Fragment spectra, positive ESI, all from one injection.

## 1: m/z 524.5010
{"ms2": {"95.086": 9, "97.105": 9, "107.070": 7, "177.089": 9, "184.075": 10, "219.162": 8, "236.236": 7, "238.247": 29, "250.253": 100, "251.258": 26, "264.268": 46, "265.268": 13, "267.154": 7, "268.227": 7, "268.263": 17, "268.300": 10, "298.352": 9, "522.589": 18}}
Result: C33H66NO3+; most likely C33H65NO3 as [M+H]+. No structure assigned. Likely class: Sphingolipids. Confidence 0.94. RT = 7.1 min.
Peak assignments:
107.070 = C4H11O3+
236.236 = C16H30N+
250.253 = C17H32N+
264.268 = C18H34N+
268.227 = C16H30NO2+
268.263 = C17H34NO+
268.300 = C18H38N+

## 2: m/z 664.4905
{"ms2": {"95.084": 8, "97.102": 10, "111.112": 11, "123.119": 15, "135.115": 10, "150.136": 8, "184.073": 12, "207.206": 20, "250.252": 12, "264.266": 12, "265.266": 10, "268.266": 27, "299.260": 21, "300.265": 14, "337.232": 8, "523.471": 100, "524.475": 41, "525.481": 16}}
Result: Composition C35H71NO8P+; not identified further. Confidence 0.99. RT = 6.8 min.
Peak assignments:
184.073 = C5H15NO4P+
250.252 = C17H32N+
299.260 = C21H33N+•
523.471 = C33H63O4+

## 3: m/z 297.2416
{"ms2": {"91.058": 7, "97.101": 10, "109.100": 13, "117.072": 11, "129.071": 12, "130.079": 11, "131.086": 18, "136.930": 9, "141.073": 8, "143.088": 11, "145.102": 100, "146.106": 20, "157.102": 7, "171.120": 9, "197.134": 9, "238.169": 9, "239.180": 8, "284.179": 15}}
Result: Composition C18H33O3+; not identified further. Confidence 0.94. RT = 4.3 min.
Peak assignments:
97.101 = C7H13+
131.086 = C10H11+
145.102 = C11H13+
157.102 = C12H13+

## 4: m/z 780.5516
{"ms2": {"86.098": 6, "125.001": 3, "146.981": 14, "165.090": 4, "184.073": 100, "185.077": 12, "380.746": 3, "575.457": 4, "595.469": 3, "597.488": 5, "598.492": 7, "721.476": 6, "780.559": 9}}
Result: C44H79NO8P+; most likely C44H78NO8P as [M+H]+. No structure assigned. Likely class: Glycerophospholipids. Confidence 0.93. RT = 7.9 min.
Peak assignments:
165.090 = C10H13O2+
184.073 = C5H15NO4P+
597.488 = C39H65O4+
598.492 = C35H69NO4P+
721.476 = C41H70O8P+ loss of C3H9N
780.559 = C44H79NO8P+ (precursor)

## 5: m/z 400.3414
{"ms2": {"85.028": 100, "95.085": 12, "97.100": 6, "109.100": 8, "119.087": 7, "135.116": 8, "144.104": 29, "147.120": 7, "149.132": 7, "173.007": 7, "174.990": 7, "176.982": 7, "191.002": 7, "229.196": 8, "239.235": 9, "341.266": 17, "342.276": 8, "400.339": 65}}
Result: Composition C23H46NO4+; not identified further. Confidence 1.00. RT = 4.5 min.
Peak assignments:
85.028 = C4H5O2+
95.085 = C7H11+
97.100 = C7H13+
109.100 = C8H13+
135.116 = C10H15+
149.132 = C11H17+
400.339 = C23H46NO4+ (precursor)

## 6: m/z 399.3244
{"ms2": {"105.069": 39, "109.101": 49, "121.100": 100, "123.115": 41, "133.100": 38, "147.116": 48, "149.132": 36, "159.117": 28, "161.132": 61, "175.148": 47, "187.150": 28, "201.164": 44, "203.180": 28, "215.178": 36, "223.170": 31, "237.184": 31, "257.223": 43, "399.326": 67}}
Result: Composition C27H43O2+; not identified further. Confidence 1.00. RT = 4.2 min.
Candidates, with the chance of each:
3beta,7beta-Dihydroxy-5beta-cholestan-26-oic acid, CC(CCCC(C)C1CCC2C3C(O)CC4CC(O)CCC4(C)C3CCC12C)C(=O)O as [M+H-2H2O]+ 9%
3-hydroxy-5-cholestenoic acid, CC(CCCC(C)C1CCC2C3CC=C4CC(O)CCC4(C)C3CCC12C)C(=O)O as [M+H-H2O]+ 9%
something else 82%
Peak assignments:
105.069 = C8H9+
109.101 = C8H13+
121.100 = C9H13+
133.100 = C10H13+
147.116 = C11H15+
149.132 = C11H17+
159.117 = C12H15+
161.132 = C12H17+
175.148 = C13H19+
201.164 = C15H21+
203.180 = C15H23+
237.184 = C15H25O2+
399.326 = C27H43O2+ (precursor)

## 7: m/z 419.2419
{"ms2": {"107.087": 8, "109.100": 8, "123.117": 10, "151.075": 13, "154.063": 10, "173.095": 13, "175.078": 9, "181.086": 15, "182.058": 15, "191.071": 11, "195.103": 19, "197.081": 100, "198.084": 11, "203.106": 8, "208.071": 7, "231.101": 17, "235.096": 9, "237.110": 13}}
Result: Composition C24H35O6+; not identified further. Confidence 0.99. RT = 4.1 min.
Peak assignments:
123.117 = C9H15+
151.075 = C9H11O2+
173.095 = C12H13O+
181.086 = C10H13O3+
197.081 = C10H13O4+
203.106 = C13H15O2+
231.101 = C14H15O3+
235.096 = C13H15O4+

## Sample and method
Species: Mus musculus
MS platform: impact
Genotype: ApoE knockout
Material: feces
Data set: ApoE-Knockout Mice Hypoxia Antibiotics
MassIVE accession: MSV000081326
